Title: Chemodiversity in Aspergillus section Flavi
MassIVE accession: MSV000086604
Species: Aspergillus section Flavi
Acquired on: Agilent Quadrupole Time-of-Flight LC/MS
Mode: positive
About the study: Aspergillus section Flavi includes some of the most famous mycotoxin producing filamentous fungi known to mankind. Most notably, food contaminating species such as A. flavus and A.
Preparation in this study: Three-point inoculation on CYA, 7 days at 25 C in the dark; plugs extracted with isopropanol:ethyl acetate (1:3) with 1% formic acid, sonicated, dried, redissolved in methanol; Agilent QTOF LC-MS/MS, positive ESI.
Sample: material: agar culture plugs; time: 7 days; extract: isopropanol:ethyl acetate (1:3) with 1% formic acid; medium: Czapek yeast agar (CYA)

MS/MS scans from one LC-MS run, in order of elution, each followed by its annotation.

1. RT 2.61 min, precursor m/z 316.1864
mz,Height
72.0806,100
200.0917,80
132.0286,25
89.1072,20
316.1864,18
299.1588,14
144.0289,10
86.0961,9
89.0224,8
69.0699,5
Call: Ion formula C14H26N3O5+; adduct and structure open. Class: Carboxylic acids and derivatives. Confidence 1.00.
Peaks: 69.0699 = C5H9+; 72.0806 = C4H10N+; 86.0961 = C5H12N+; 89.0224 = C3H5O3+; 89.1072 = C4H13N2+; 132.0286 = C4H6NO4+; 144.0289 = C5H6NO4+; 200.0917 = C9H14NO4+; 299.1588 = C14H23N2O5+; 316.1864 = C14H26N3O5+ (precursor)

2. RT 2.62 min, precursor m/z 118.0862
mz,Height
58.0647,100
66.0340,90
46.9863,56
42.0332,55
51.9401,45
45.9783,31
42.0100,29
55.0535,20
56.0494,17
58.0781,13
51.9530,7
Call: Ion formula C5H12NO2+; adduct and structure open. Confidence 0.98.
Peaks: 42.0332 = C2H4N+; 55.0535 = C4H7+; 56.0494 = C3H6N+; 58.0647 = C3H8N+; 66.0340 = C4H4N+

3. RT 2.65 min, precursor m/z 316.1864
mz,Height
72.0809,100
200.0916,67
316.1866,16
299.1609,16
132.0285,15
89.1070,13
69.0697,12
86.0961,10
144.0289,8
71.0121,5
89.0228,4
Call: Ion formula C14H26N3O5+; adduct and structure open. Class: Carboxylic acids and derivatives. Confidence 1.00.
Peaks: 69.0697 = C5H9+; 71.0121 = C3H3O2+; 72.0809 = C4H10N+; 86.0961 = C5H12N+; 89.0228 = C3H5O3+; 89.1070 = C4H13N2+; 132.0285 = C4H6NO4+; 144.0289 = C5H6NO4+; 200.0916 = C9H14NO4+; 316.1866 = C14H26N3O5+ (precursor)

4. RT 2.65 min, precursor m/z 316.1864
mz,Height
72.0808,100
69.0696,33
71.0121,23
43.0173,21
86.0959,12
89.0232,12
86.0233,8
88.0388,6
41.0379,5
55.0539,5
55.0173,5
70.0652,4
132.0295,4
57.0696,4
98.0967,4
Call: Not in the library, but it fragments like a known compound (CC(C)CCNC(=O)C(CC(C)C)NC(=O)C1OC1C(=O)O) offset by +0.9952 = +N -CH. Likely C14H25N3O5, observed as [M+H]+. Treat the relationship as a lead only.
Peaks: 41.0379 = C3H5+; 43.0173 = C2H3O+; 55.0173 = C3H3O+; 57.0696 = C4H9+; 69.0696 = C5H9+; 70.0652 = C4H8N+; 71.0121 = C3H3O2+; 72.0808 = C4H10N+; 86.0233 = C3H4NO2+; 86.0959 = C5H12N+; 88.0388 = C3H6NO2+; 89.0232 = C3H5O3+; 132.0295 = C4H6NO4+

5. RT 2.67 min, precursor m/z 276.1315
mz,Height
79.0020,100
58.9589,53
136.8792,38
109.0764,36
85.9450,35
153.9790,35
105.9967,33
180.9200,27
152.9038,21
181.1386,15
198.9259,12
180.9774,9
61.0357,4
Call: No confident match or formula.

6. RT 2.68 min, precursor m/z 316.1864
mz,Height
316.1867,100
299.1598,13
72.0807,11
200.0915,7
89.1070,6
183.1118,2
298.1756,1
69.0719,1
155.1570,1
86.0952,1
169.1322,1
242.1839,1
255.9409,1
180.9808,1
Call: Ion C14H26N3O5+, likely [M+H]+ of C14H25N3O5; structure open. Class: Carboxylic acids and derivatives. Confidence 0.97.
Ranked candidates for C14H25N3O5 [M+H]+: CC(C)CC(NC(=O)C1OC1C(=O)O)C(=O)NCCCCN 0.37; CCC(C)C(NC(=O)C1OC1C(=O)O)C(=O)NCCCCN 0.11; other 0.52
Peaks: 72.0807 = C4H10N+; 89.1070 = C4H13N2+; 183.1118 = C9H15N2O2+; 200.0915 = C9H14NO4+; 298.1756 = C14H24N3O4+; 299.1598 = C14H23N2O5+; 316.1867 = C14H26N3O5+ (precursor)

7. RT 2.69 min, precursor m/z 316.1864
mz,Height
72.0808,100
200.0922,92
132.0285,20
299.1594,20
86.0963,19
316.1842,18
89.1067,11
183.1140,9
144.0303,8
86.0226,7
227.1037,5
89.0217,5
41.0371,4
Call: Ion C14H26N3O5+, likely [M+H]+ of C14H25N3O5; structure open. Class: Carboxylic acids and derivatives. Confidence 0.98.
Ranked candidates for C14H25N3O5 [M+H]+: CC(C)CC(NC(=O)C1OC1C(=O)O)C(=O)NCCCCN 0.37; CCC(C)C(NC(=O)C1OC1C(=O)O)C(=O)NCCCCN 0.11; other 0.52
Peaks: 72.0808 = C4H10N+; 86.0226 = C3H4NO2+; 86.0963 = C5H12N+; 89.1067 = C4H13N2+; 132.0285 = C4H6NO4+; 200.0922 = C9H14NO4+; 299.1594 = C14H23N2O5+; 316.1842 = C14H26N3O5+ (precursor)

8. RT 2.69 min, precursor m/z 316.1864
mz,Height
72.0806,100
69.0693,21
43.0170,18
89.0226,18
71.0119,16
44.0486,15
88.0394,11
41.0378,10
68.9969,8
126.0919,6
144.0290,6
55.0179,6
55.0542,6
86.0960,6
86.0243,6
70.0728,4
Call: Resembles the [M+H]+ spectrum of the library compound (CC(C)CCNC(=O)C(CC(C)C)NC(=O)C1OC1C(=O)O, m/z 315.1914); the precursor differs by +N -CH. Likely C14H25N3O5, observed as [M+H]+. The scaffold is a hypothesis.
Peaks: 41.0378 = C3H5+; 43.0170 = C2H3O+; 44.0486 = C2H6N+; 55.0179 = C3H3O+; 68.9969 = C3HO2+; 69.0693 = C5H9+; 71.0119 = C3H3O2+; 72.0806 = C4H10N+; 86.0243 = C3H4NO2+; 86.0960 = C5H12N+; 88.0394 = C3H6NO2+; 89.0226 = C3H5O3+; 144.0290 = C5H6NO4+

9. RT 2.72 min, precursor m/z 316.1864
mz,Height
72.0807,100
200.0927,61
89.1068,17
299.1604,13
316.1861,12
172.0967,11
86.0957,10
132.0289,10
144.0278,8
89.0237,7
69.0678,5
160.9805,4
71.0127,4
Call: Ion C14H26N3O5+, likely [M+H]+ of C14H25N3O5; structure open. Class: Carboxylic acids and derivatives. Confidence 0.99.
Ranked candidates for C14H25N3O5 [M+H]+: CC(C)CC(NC(=O)C1OC1C(=O)O)C(=O)NCCCCN 0.37; CCC(C)C(NC(=O)C1OC1C(=O)O)C(=O)NCCCCN 0.11; other 0.52
Peaks: 71.0127 = C3H3O2+; 72.0807 = C4H10N+; 86.0957 = C5H12N+; 89.0237 = C3H5O3+; 89.1068 = C4H13N2+; 132.0289 = C4H6NO4+; 172.0967 = C8H14NO3+; 299.1604 = C14H23N2O5+; 316.1861 = C14H26N3O5+ (precursor)

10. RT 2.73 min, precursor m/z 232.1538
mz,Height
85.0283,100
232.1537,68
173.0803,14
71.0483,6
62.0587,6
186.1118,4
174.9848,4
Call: [M+H]+ of CAR 4:0, C11H21NO4 (rule-based lipid annotation).
Peaks: 71.0483 = C4H7O+; 85.0283 = C4H5O2+; 173.0803 = C8H13O4+; 186.1118 = C9H16NO3+; 232.1537 = C11H22NO4+ (precursor)

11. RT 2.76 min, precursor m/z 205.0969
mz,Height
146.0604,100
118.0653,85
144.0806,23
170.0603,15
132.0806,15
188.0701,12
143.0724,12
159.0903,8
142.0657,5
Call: C11H12N2O2, seen as [M+H]+. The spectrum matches Tryptophan, NC(Cc1c[nH]c2ccccc12)C(=O)O (MSI level 2). Belongs to Organoheterocyclic compounds > Indoles and derivatives.
Peaks: 118.0653 = C8H8N+; 132.0806 = C9H10N+; 142.0657 = C10H8N+; 143.0724 = C10H9N+•; 144.0806 = C10H10N+; 146.0604 = C9H8NO+; 170.0603 = C11H8NO+; 188.0701 = C11H10NO2+

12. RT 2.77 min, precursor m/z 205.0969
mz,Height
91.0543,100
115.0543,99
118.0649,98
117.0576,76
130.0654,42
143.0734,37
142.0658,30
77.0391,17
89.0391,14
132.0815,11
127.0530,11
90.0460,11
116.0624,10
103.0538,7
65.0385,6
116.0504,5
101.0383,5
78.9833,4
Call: [M+H]+, C11H12N2O2, NC(Cc1c[nH]c2ccccc12)C(=O)O, Tryptophan [level 2]. Belongs to Organoheterocyclic compounds / Indoles and derivatives.
Peaks: 65.0385 = C5H5+; 77.0391 = C6H5+ phenyl; 89.0391 = C7H5+; 90.0460 = C7H6+•; 91.0543 = C7H7+; 101.0383 = C8H5+; 103.0538 = C8H7+; 115.0543 = C9H7+; 116.0624 = C9H8+•; 117.0576 = C8H7N+•; 118.0649 = C8H8N+; 127.0530 = C10H7+; 130.0654 = C9H8N+ indolylmethyl (quinolinium); 132.0815 = C9H10N+; 142.0658 = C10H8N+; 143.0734 = C10H9N+•

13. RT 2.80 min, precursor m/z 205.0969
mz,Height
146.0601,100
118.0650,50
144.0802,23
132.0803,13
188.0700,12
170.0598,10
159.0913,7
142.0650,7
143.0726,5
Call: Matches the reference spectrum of Tryptophan. Formula C11H12N2O2, ion [M+H]+, structure NC(Cc1c[nH]c2ccccc12)C(=O)O. Compound class: Organoheterocyclic compounds / Indoles and derivatives.
Peaks: 118.0650 = C8H8N+; 132.0803 = C9H10N+; 142.0650 = C10H8N+; 144.0802 = C10H10N+; 146.0601 = C9H8NO+; 159.0913 = C10H11N2+ tryptophan immonium; 170.0598 = C11H8NO+; 188.0700 = C11H10NO2+

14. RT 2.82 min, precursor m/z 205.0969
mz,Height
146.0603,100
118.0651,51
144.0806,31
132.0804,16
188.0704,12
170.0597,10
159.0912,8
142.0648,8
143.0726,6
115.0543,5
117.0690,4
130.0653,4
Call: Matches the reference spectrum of Tryptophan. Formula C11H12N2O2, ion [M+H]+, structure c12ccccc1c(CC(N)C(=O)O)c[nH]2. Compound class: Indoles and derivatives.
Peaks: 115.0543 = C9H7+; 117.0690 = C9H9+; 118.0651 = C8H8N+; 130.0653 = C9H8N+ indolylmethyl (quinolinium); 132.0804 = C9H10N+; 142.0648 = C10H8N+; 144.0806 = C10H10N+; 146.0603 = C9H8NO+; 159.0912 = C10H11N2+ tryptophan immonium; 170.0597 = C11H8NO+; 188.0704 = C11H10NO2+

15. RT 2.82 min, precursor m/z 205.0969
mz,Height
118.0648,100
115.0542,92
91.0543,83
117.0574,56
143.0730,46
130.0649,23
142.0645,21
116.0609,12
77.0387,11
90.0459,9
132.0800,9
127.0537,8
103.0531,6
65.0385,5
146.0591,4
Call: [M+H]+, C11H12N2O2, NC(Cc1c[nH]c2ccccc12)C(=O)O, Tryptophan [level 2]. Belongs to Organoheterocyclic compounds > Indoles and derivatives.
Peaks: 65.0385 = C5H5+; 77.0387 = C6H5+ phenyl; 91.0543 = C7H7+; 103.0531 = C8H7+; 115.0542 = C9H7+; 116.0609 = C9H8+•; 117.0574 = C8H7N+•; 118.0648 = C8H8N+; 127.0537 = C10H7+; 130.0649 = C9H8N+ indolylmethyl (quinolinium); 132.0800 = C9H10N+; 142.0645 = C10H8N+; 143.0730 = C10H9N+•; 146.0591 = C9H8NO+

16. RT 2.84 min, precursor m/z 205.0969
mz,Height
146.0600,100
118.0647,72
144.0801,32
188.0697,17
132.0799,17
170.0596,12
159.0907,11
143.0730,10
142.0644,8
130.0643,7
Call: Neutral formula C11H12N2O2 ([M+H]+); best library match Tryptophan, SMILES NC(Cc1c[nH]c2ccccc12)C(=O)O. (Organoheterocyclic compounds > Indoles and derivatives).
Peaks: 118.0647 = C8H8N+; 130.0643 = C9H8N+ indolylmethyl (quinolinium); 132.0799 = C9H10N+; 142.0644 = C10H8N+; 144.0801 = C10H10N+; 146.0600 = C9H8NO+; 159.0907 = C10H11N2+ tryptophan immonium; 170.0596 = C11H8NO+; 188.0697 = C11H10NO2+

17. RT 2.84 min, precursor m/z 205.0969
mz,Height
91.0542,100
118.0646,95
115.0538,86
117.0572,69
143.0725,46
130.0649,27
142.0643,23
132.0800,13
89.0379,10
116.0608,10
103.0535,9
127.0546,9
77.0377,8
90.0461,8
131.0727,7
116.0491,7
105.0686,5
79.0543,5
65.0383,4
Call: Level 2: Tryptophan | C11H12N2O2 | [M+H]+ | NC(Cc1c[nH]c2ccccc12)C(=O)O. Compound class: Organoheterocyclic compounds / Indoles and derivatives.
Peaks: 65.0383 = C5H5+; 77.0377 = C6H5+ phenyl; 79.0543 = C6H7+; 89.0379 = C7H5+; 91.0542 = C7H7+; 103.0535 = C8H7+; 115.0538 = C9H7+; 117.0572 = C8H7N+•; 118.0646 = C8H8N+; 127.0546 = C10H7+; 130.0649 = C9H8N+ indolylmethyl (quinolinium); 132.0800 = C9H10N+; 142.0643 = C10H8N+; 143.0725 = C10H9N+•

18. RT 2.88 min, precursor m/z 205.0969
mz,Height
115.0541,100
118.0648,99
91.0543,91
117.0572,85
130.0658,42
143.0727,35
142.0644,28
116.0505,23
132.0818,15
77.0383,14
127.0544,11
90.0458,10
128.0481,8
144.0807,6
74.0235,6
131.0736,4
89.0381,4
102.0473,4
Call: Ion C11H13N2O2+, likely [M+H]+ of C11H12N2O2; structure open. Confidence 0.96.
Ranked candidates for C11H12N2O2 [M+H]+: Tryptophan, NC(Cc1c[nH]c2ccccc12)C(=O)O 0.30; other 0.70
Peaks: 74.0235 = C2H4NO2+; 77.0383 = C6H5+; 89.0381 = C7H5+; 90.0458 = C7H6+•; 91.0543 = C7H7+; 115.0541 = C9H7+; 117.0572 = C8H7N+•; 118.0648 = C8H8N+; 127.0544 = C10H7+; 130.0658 = C9H8N+; 142.0644 = C10H8N+; 143.0727 = C10H9N+•; 144.0807 = C10H10N+

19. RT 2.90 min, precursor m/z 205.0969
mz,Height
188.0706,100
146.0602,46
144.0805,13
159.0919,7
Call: Tryptophan, C11H12N2O2, [M+H]+, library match (level 2). SMILES NC(Cc1c[nH]c2ccccc12)C(=O)O The isomer O=C(O)CNCc1c[nH]c2ccccc12 fits about as well. Belongs to Organoheterocyclic compounds > Indoles and derivatives.
Peaks: 144.0805 = C10H10N+; 146.0602 = C9H8NO+; 159.0919 = C10H11N2+; 188.0706 = C11H10NO2+

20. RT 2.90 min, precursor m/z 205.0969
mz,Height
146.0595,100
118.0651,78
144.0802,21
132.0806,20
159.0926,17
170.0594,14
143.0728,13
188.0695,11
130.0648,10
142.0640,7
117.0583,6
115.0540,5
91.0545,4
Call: Putatively Tryptophan (C11H12N2O2, [M+H]+): NC(Cc1c[nH]c2ccccc12)C(=O)O. Compound class: Indoles and derivatives.
Peaks: 91.0545 = C7H7+; 115.0540 = C9H7+; 118.0651 = C8H8N+; 130.0648 = C9H8N+ indolylmethyl (quinolinium); 132.0806 = C9H10N+; 142.0640 = C10H8N+; 143.0728 = C10H9N+•; 144.0802 = C10H10N+; 146.0595 = C9H8NO+; 170.0594 = C11H8NO+; 188.0695 = C11H10NO2+

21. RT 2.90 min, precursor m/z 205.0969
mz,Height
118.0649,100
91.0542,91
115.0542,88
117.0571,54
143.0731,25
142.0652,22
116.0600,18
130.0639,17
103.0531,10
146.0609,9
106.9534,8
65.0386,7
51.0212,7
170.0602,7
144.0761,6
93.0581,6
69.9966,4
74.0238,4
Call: Neutral formula C11H12N2O2 ([M+H]+); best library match Tryptophan, SMILES NC(Cc1c[nH]c2ccccc12)C(=O)O. (Indoles and derivatives).
Peaks: 65.0386 = C5H5+; 74.0238 = C2H4NO2+; 91.0542 = C7H7+; 103.0531 = C8H7+; 115.0542 = C9H7+; 117.0571 = C8H7N+•; 118.0649 = C8H8N+; 130.0639 = C9H8N+ indolylmethyl (quinolinium); 142.0652 = C10H8N+; 143.0731 = C10H9N+•; 170.0602 = C11H8NO+

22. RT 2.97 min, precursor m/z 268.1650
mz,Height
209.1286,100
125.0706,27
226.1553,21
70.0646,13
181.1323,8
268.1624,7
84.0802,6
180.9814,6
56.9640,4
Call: Ion C13H22N3O3+, likely [M+H]+ of C13H21N3O3; structure open. Class: Carboxylic acids and derivatives. Confidence 0.92.
Ranked candidates for C13H21N3O3 [M+H]+: CC(=O)NCCCCC1NC(=O)C2CCCN2C1=O (in silico) 0.21; other 0.79
Peaks: 70.0646 = C4H8N+; 84.0802 = C5H10N+; 125.0706 = C6H9N2O+; 181.1323 = C10H17N2O+; 209.1286 = C11H17N2O2+; 226.1553 = C11H20N3O2+; 268.1624 = C13H22N3O3+ (precursor)

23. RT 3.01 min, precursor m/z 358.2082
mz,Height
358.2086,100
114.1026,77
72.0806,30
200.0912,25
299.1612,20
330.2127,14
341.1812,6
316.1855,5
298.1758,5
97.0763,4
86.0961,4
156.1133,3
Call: [M+H]+ of 3-[[(2S)-1-(4-carbamimidamidobutylamino)-4-methyl-1-oxopentan-2-yl]carbamoyl]oxirane-2-carboxylic acid (C15H27N5O5); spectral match. CC(C)CC(NC(=O)C1OC1C(=O)O)C(=O)NCCCCN=C(N)N Stereochemistry is not determined. Compound class: Organoheterocyclic compounds > Epoxides.
Peaks: 72.0806 = C4H10N+; 86.0961 = C5H12N+; 97.0763 = C5H9N2+; 114.1026 = C5H12N3+; 200.0912 = C9H14NO4+; 298.1758 = C14H24N3O4+; 316.1855 = C14H26N3O5+; 330.2127 = C14H28N5O4+; 341.1812 = C15H25N4O5+; 358.2086 = C15H28N5O5+ (precursor)

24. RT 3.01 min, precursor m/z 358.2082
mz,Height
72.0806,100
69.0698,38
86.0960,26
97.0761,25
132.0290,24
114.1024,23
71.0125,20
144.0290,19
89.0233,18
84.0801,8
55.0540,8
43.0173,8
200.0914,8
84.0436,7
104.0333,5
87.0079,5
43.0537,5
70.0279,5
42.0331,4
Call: Neutral formula C15H27N5O5 ([M+H]+); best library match 3-[[(2S)-1-(4-carbamimidamidobutylamino)-4-methyl-1-oxopentan-2-yl]carbamoyl]oxirane-2-carboxylic acid, SMILES CC(C)CC(NC(=O)C1OC1C(=O)O)C(=O)NCCCCN=C(N)N. Regioisomers cannot be ruled out by MS2. Compound class: Organoheterocyclic compounds > Epoxides.
Peaks: 42.0331 = C2H4N+; 43.0173 = C2H3O+; 55.0540 = C4H7+; 69.0698 = C5H9+; 70.0279 = C3H4NO+; 71.0125 = C3H3O2+; 72.0806 = C4H10N+; 84.0436 = C4H6NO+; 84.0801 = C5H10N+; 86.0960 = C5H12N+; 87.0079 = C3H3O3+; 89.0233 = C3H5O3+; 97.0761 = C5H9N2+; 104.0333 = C3H6NO3+; 114.1024 = C5H12N3+; 132.0290 = C4H6NO4+; 144.0290 = C5H6NO4+; 200.0914 = C9H14NO4+

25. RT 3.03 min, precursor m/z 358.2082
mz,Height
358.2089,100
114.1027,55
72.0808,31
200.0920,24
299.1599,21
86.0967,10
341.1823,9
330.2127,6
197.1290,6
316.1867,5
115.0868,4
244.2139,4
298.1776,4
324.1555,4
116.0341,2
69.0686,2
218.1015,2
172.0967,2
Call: C15H27N5O5, [M+H]+: 3-[[(2S)-1-(4-carbamimidamidobutylamino)-4-methyl-1-oxopentan-2-yl]carbamoyl]oxirane-2-carboxylic acid or an isomer (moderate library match). CC(C)CC(NC(=O)C1OC1C(=O)O)C(=O)NCCCCN=C(N)N. Class: Organoheterocyclic compounds > Epoxides.
Peaks: 72.0808 = C4H10N+; 86.0967 = C5H12N+; 114.1027 = C5H12N3+; 115.0868 = C5H11N2O+; 200.0920 = C9H14NO4+; 218.1015 = C9H16NO5+; 299.1599 = C14H23N2O5+; 316.1867 = C14H26N3O5+; 330.2127 = C14H28N5O4+; 341.1823 = C15H25N4O5+; 358.2089 = C15H28N5O5+ (precursor)
